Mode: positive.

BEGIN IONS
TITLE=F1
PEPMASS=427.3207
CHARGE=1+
57.070 20 C4H9+
69.070 82 C5H9+
83.086 25 C6H11+
96.128 7
109.101 9 C8H13+
135.117 7 C10H15+
147.117 11 C11H15+
161.096 9 C11H13O+
163.148 7 C12H19+
171.115 11
185.131 8
191.106 8 C12H15O2+
231.138 7 C15H19O2+
257.189 10
283.170 13
285.186 21 C19H25O2+
286.191 8
293.188 8
339.230 8
409.311 100 C28H41O2+ loss of H2O
410.314 33
427.323 24 C28H43O3+ precursor
END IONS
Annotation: Ion C28H43O3+, likely [M+H]+ of C28H42O3; structure open. Estimated probability 0.92. RT 13.2 min.

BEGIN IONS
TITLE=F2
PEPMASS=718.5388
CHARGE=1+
55.055 21 C4H7+
57.070 70 C4H9+
67.054 16 C5H7+
69.070 30 C5H9+
71.086 52 C5H11+
81.070 52 C6H9+
83.086 43 C6H11+
85.101 29 C6H13+
95.085 65 C7H11+
97.101 40 C7H13+
109.101 27 C8H13+
111.116 12 C8H15+
121.101 38 C9H13+
123.117 11 C9H15+
135.117 22 C10H15+
149.132 15 C11H17+
239.236 14 C16H31O+
265.253 19 C18H33O+
308.294 12 C20H38NO+
577.518 100 C37H69O4+
578.523 46
579.526 13
END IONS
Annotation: PE 34:1, C39H76NO8P, [M+H]+; phosphatidylethanolamine by its class-specific fragments. RT 13.2 min.

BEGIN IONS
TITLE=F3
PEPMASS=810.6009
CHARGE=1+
86.098 2
98.984 2
124.999 2
184.074 100 C5H15NO4P+
185.077 12
274.196 1
810.598 56 C46H85NO8P+ precursor
END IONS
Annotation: Level 3: PC 38:4 | C46H84NO8P | [M+H]+. RT 13.2 min.

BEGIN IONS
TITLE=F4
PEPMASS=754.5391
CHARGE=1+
86.094 2
111.116 2
164.007 3
178.114 2
179.979 2
184.072 100 C5H15NO4P+
185.072 1
435.213 1
575.494 1
587.315 2
613.474 2
613.503 3
615.542 1
617.465 2
738.496 2
740.903 2
754.540 35 C42H77NO8P+ precursor
END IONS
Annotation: [M+H]+ of PC 34:4, C42H76NO8P (rule-based lipid annotation). RT 13.9 min.

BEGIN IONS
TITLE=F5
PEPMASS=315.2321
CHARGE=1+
57.070 30 C4H9+
67.055 11 C5H7+
69.071 62 C5H9+
81.070 9 C6H9+
83.087 16 C6H11+
93.069 11 C7H9+
97.100 11
107.086 21 C8H11+
131.087 9
135.115 11
139.077 8
143.087 9
161.134 9
163.114 8
177.089 8
185.132 16 C14H17+
187.112 34 C13H15O+
190.097 9
194.109 9
200.115 9
254.163 8
315.233 100 C21H31O2+ precursor
END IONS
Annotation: Composition C21H31O2+; not identified further. Estimated probability 0.98. RT 14.0 min.

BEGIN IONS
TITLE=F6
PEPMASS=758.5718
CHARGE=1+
88.039 1
184.072 47 C9H12O4+•
185.075 4
337.275 1
350.267 3
480.268 1
575.501 100 C37H67O4+
576.505 36
577.513 11
758.566 28 C42H81NO8P+ precursor
END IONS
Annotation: Composition C42H81NO8P+; not identified further. Likely class: Glycerophospholipids. Estimated probability 0.91. RT 14.0 min.

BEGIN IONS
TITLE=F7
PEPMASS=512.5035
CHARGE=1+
56.051 4
57.071 21 C4H9+
69.071 2
70.065 11 C4H8N+
71.086 12 C5H11+
85.100 6 C6H13+
88.076 27 C4H10NO+
97.102 4
102.091 25 C5H12NO+
103.094 3
111.138 6
126.126 5
228.232 10 C14H30NO+
230.250 2
256.264 99 C16H34NO+
257.268 17
268.265 2
269.270 3
283.264 100 C18H35O2+
284.266 37
285.270 4
311.299 2
END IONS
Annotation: Composition C32H66NO3+; not identified further. Estimated probability 0.99. RT 14.2 min.

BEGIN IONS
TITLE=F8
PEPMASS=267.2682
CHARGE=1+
53.039 4
55.055 23 C4H7+
56.058 6
57.070 100 C4H9+
58.073 20
67.054 31 C5H7+
68.060 2
69.071 12 C5H9+
71.085 9 C5H11+
79.054 7 C6H7+
81.070 13 C6H9+
82.072 3
86.105 4
91.054 3
93.070 10 C7H9+
95.085 7 C7H11+
96.087 2
128.061 2
141.067 3
219.116 2
END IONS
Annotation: Composition C18H35O+; not identified further. Estimated probability 1.00. RT 14.2 min.

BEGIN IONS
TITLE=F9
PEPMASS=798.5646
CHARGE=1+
125.000 3
177.958 1
184.073 100 C5H15NO4P+
185.076 2
241.071 1
520.340 1
544.312 1
603.532 2
674.388 1
677.461 1
711.419 1
780.555 63 C44H79NO8P+ loss of H2O
781.557 38
782.561 8
783.579 1
798.565 11 C44H81NO9P+ precursor
END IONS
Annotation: Lipid PC 36:4;O (C44H80NO9P, [M+H]+); chains and positions are not fixed. Estimated probability 0.94. RT 14.3 min.

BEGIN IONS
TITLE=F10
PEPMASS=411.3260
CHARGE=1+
55.054 16 C4H7+
57.070 24 C4H9+
67.054 10 C5H7+
69.070 100 C5H9+
70.073 12
79.053 5
81.069 15 C6H9+
83.085 24 C6H11+
93.070 9 C7H9+
95.085 8 C7H11+
105.069 9 C8H9+
107.084 21
117.069 5 C9H9+
119.085 24 C9H11+
121.063 10
121.101 6 C9H13+
135.080 10 C9H11O+
145.065 5 C10H9O+
147.080 5 C10H11O+
149.095 5
159.079 5
173.096 9 C12H13O+
END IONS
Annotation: Composition C28H43O2+; not identified further. Likely class: Steroids and steroid derivatives. Estimated probability 1.00. RT 14.4 min.
Structure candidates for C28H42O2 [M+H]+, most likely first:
- CC(C)C(C)C=CC(C)C1CCC2C3=CC(=O)C4(O)CC=CCC4(C)C3CCC21C: 0.11
- cyathisterone, CC(C)C(C)C=CC(C)C1CCC2C3=CC(=O)C4CC(=O)CCC4(C)C3CCC21C: 0.07
- not listed: 0.82

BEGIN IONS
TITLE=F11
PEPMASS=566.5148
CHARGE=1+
56.050 20 C3H6N+
57.070 20 C4H9+
60.044 29 C2H6NO+
83.085 21 C6H11+
93.070 33 C7H9+
95.085 25 C7H11+
97.100 20 C7H13+
109.100 21
133.101 26 C10H13+
259.242 75 C19H31+
260.246 37
272.259 100 C16H34NO2+
273.263 21
276.269 80 C19H34N+
277.253 58 C19H33O+
282.279 47 C18H36NO+
294.279 76 C19H36NO+
530.493 31 C35H64NO2+ loss of 2 H2O
531.497 25
548.504 68 C35H66NO3+ loss of H2O
549.507 40
566.514 70 C35H68NO4+ precursor
END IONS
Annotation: Composition C35H68NO4+; not identified further. Estimated probability 1.00. RT 14.6 min.

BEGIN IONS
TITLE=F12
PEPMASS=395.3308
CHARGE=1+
55.054 5 C4H7+
57.070 17 C4H9+
69.070 100 C5H9+
70.073 8
81.069 7 C6H9+
83.085 28 C6H11+
123.117 6 C9H15+
133.101 5 C10H13+
145.101 4 C11H13+
199.151 9
211.149 7 C16H19+
213.162 4
227.141 4
237.164 6 C18H21+
251.178 7
253.195 9 C19H25+
269.190 8 C19H25O+
307.242 8 C23H31+ loss of C5H12O
337.289 5 C25H37+ loss of C3H6O
377.322 8
378.325 4
395.330 14 C28H43O+ precursor
END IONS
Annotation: Composition C28H43O+; not identified further. Likely class: Steroids and steroid derivatives. Estimated probability 1.00. RT 14.8 min.

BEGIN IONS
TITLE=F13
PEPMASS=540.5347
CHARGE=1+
57.070 15 C4H9+
58.073 6
70.065 23 C4H8N+
71.085 25 C5H11+
81.069 6 C6H9+
83.085 8 C6H11+
85.102 17 C6H13+
87.043 6 C4H7O2+
88.075 21 C4H10NO+
97.099 6
102.090 18 C5H12NO+
121.099 6
134.089 7
256.264 88 C16H34NO+
257.266 19
274.273 10 C16H36NO2+
283.263 39 C18H35O2+
284.265 15
284.294 28 C18H38NO+
285.295 8
311.295 100 C20H39O2+
312.298 31
END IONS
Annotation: Composition C34H70NO3+; not identified further. Estimated probability 0.99. RT 15.1 min.

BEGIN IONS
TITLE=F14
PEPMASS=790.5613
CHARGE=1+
60.081 2
67.054 1
86.096 11 C5H12N+
104.107 1
109.101 1
125.000 3
146.981 11
184.073 100 C5H15NO4P+
185.076 8
222.087 1
589.519 2
611.500 8 C33H72O7P+
735.492 2
END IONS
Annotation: Ion C42H81NO10P+, likely [M+H]+ of C42H80NO10P; structure open. Estimated probability 0.92. RT 15.3 min.

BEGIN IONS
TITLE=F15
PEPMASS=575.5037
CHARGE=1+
57.071 14 C4H9+
67.054 9 C5H7+
69.071 4 C5H9+
71.086 7 C5H11+
81.070 25 C6H9+
83.085 12 C6H11+
85.101 8 C6H13+
93.069 2
95.085 15 C7H11+
97.101 4 C7H13+
109.101 9 C8H13+
111.117 3 C8H15+
123.116 3 C9H15+
137.131 4
151.148 3 C11H19+
239.236 12
245.225 3
263.238 6 C18H31O+
264.236 2
265.249 3
319.262 3
575.503 100 C37H67O4+ precursor
END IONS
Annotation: Composition C37H67O4+; not identified further. Likely class: Glycerolipids. Estimated probability 1.00. RT 15.4 min.

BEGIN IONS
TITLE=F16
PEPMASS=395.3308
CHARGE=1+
57.071 8
67.054 11 C5H7+
69.070 100 C5H9+
70.074 16
83.085 16 C6H11+
84.088 10
95.087 8
107.085 10 C8H11+
125.132 18 C9H17+
229.159 8 C16H21O+
239.180 8 C18H23+
240.182 7
251.179 24 C19H23+
252.177 8
253.196 8
254.198 16
284.212 8
293.223 18
309.142 7
325.251 11
377.320 22 C28H41+ loss of H2O
395.335 14 C28H43O+ precursor
END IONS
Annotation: Composition C28H43O+; not identified further. Estimated probability 0.92. RT 16.2 min.
Structure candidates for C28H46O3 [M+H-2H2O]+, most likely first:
- Cerevisterol, CC(C)C(C)C=CC(C)C1CCC2C3=CC(O)C4(O)CC(O)CCC4(C)C3CCC21C: 0.24
- not listed: 0.76

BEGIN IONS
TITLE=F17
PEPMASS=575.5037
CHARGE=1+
55.055 36 C4H7+
57.070 100 C4H9+
67.055 65 C5H7+
69.070 71 C5H9+
71.085 69 C5H11+
72.091 13
79.055 21 C6H7+
81.069 84 C6H9+
83.085 33 C6H11+
84.088 8
85.063 7
85.101 43 C6H13+
95.086 64 C7H11+
97.101 26 C7H13+
105.071 12 C8H9+
109.101 51 C8H13+
111.112 11
119.083 7
121.102 9 C9H13+
133.102 13 C10H13+
135.116 18 C10H15+
153.126 7
END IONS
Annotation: Ion C37H67O4+, likely [M+H-H2O]+ of C37H68O5; structure open. Likely class: Glycerolipids. Estimated probability 0.91. RT 16.2 min.

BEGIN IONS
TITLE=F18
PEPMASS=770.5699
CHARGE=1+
67.055 1
71.072 1
89.060 1
95.085 1
184.074 100 C5H15NO4P+
185.077 6
629.550 15 C41H73O4+
630.553 10
631.559 5
736.605 1
752.593 1
770.567 3 C43H81NO8P+ precursor
END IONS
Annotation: Composition C43H81NO8P+; not identified further. Likely class: Glycerophospholipids. Estimated probability 1.00. RT 16.4 min.

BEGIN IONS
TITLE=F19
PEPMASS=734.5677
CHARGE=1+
55.055 23 C4H7+
60.081 14 C3H10N+
67.054 19 C5H7+
69.069 13
79.053 7 C6H7+
81.070 23 C6H9+
83.084 9
86.096 46 C5H12N+
87.099 7
93.069 14
95.085 26 C7H11+
104.105 5
105.070 6 C8H9+
106.005 5
107.084 13
108.089 5
109.101 17 C8H13+
111.079 7
124.999 15 C2H6O4P+
133.100 6
184.073 100 C5H15NO4P+
236.149 8 C10H22NO5+
END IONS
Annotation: Lipid: PC 32:0 (C40H80NO8P, [M+H]+). RT 16.4 min.

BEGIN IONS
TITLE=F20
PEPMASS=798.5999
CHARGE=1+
71.072 2
95.087 2
162.958 2
184.073 100 C5H15NO4P+
185.076 6
186.078 1
198.089 2
223.973 1
240.767 1
297.024 2
340.183 2
464.193 1
493.390 2
504.345 1
577.524 2
615.479 1
739.467 4
740.475 2
767.585 2
780.466 1
784.587 2
798.601 41 C45H85NO8P+ precursor
END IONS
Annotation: Composition C45H85NO8P+; not identified further. Likely class: Glycerophospholipids. Estimated probability 0.99. RT 16.5 min.

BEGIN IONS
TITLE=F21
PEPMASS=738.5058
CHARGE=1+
57.070 29 C4H9+
67.054 98 C5H7+
69.070 30 C5H9+
79.054 28 C6H7+
81.070 69 C6H9+
89.059 22
93.070 100 C7H9+
95.086 64 C7H11+
97.101 25 C7H13+
107.087 27
109.101 32 C8H13+
120.965 22
121.100 32
123.116 51 C9H15+
133.086 24
135.117 24 C10H15+
164.007 31
304.263 22 C20H34NO+
597.488 87 C39H65O4+
598.503 25
599.502 42 C39H67O4+
695.518 27
END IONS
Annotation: Fragments are those of a phosphatidylethanolamine. Mass fits PE 36:5, C41H72NO8P, as [M+H]+. Sum composition; the individual chains are not resolved. RT 16.6 min.

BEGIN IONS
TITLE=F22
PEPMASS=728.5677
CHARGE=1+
56.050 5 C3H6N+
60.045 6 C2H6NO+
254.244 4
259.242 24 C19H31+
272.259 13 C16H34NO2+
273.260 7
276.268 54 C19H34N+
277.270 10
294.278 10
310.274 9 C19H36NO2+
368.315 8 C22H42NO3+
518.492 7 C34H64NO2+
530.493 70 C35H64NO2+
531.495 33
532.506 14
533.510 4
548.503 100 C35H66NO3+
549.507 44
550.508 12
710.556 71 C41H76NO8+ loss of H2O
711.559 44
712.563 7
END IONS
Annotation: Lipid HexCer 35:2;O3 (C41H77NO9, [M+H]+); chains and positions are not fixed. Estimated probability 0.94. RT 16.9 min.

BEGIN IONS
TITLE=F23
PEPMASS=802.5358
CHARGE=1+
55.055 2 C4H7+
60.080 1
81.068 2
86.097 5 C5H12N+
95.093 2
146.981 8
184.073 7
185.075 1
207.997 1
619.470 7
619.800 1
620.472 6
666.449 1
743.462 19 C41H69NaO8P+ loss of C3H9N
744.465 13
745.470 2
746.474 2 C40H70NNaO8P+ loss of C4H8
747.487 2
784.579 2
802.536 100 C44H78NNaO8P+ precursor
END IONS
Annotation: Lipid PC 36:5 (C44H78NO8P, [M+Na]+); chains and positions are not fixed. Estimated probability 0.92. RT 17.0 min.

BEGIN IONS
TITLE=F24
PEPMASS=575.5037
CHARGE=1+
69.069 15 C5H9+
71.085 22 C5H11+
81.070 25 C6H9+
83.085 10 C6H11+
85.028 9 C4H5O2+
85.102 14 C6H13+
89.059 8
91.053 9
93.069 19 C7H9+
95.085 34 C7H11+
97.100 15
107.084 8
109.099 11
111.118 8
121.099 8
124.118 9
135.115 8
175.147 10 C13H19+
239.239 14
265.252 8 C18H33O+
279.228 8
575.504 100 C37H67O4+ precursor
END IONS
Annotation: Composition C37H67O4+; not identified further. Estimated probability 0.99. RT 17.1 min.

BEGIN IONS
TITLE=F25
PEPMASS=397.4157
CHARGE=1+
57.070 6 C4H9+
71.086 13 C5H11+
85.101 3 C6H13+
95.086 1 C7H11+
99.116 2 C7H15+
130.159 24 C8H20N+
186.222 13 C12H28N+
187.223 2
214.254 2
242.285 15
243.288 8
311.297 1
397.417 100 C25H53N2O+ precursor
END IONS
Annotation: Ion C25H53N2O+, likely [M+H]+ of C25H52N2O; structure open. Likely class: Organic carbonic acids and derivatives. Estimated probability 0.97. RT 17.4 min.
Structure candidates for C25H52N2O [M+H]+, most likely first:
- CCCCCCCCCCCCCCCCNC(=O)NCCCCCCCC (in silico): 0.21
- 1,1,3-tris(2-ethylhexyl)urea, CCCCC(CC)CNC(=O)N(CC(CC)CCCC)CC(CC)CCCC: 0.04
- not listed: 0.75

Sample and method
Organism: Tolypocladium inflatum
Acquired on: 6545 Q-TOF LC/MS
Preparation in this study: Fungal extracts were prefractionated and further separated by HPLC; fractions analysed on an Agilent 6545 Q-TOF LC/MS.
Study design: Prefractions and HPLC fractions from four Tolypocladium fungal species were analysed by LC-MS and molecular networking to find peptaibols and related peptides such as tolypocladamide. The runs include methanol blanks and successive fractionation steps of T. inflatum.
Title: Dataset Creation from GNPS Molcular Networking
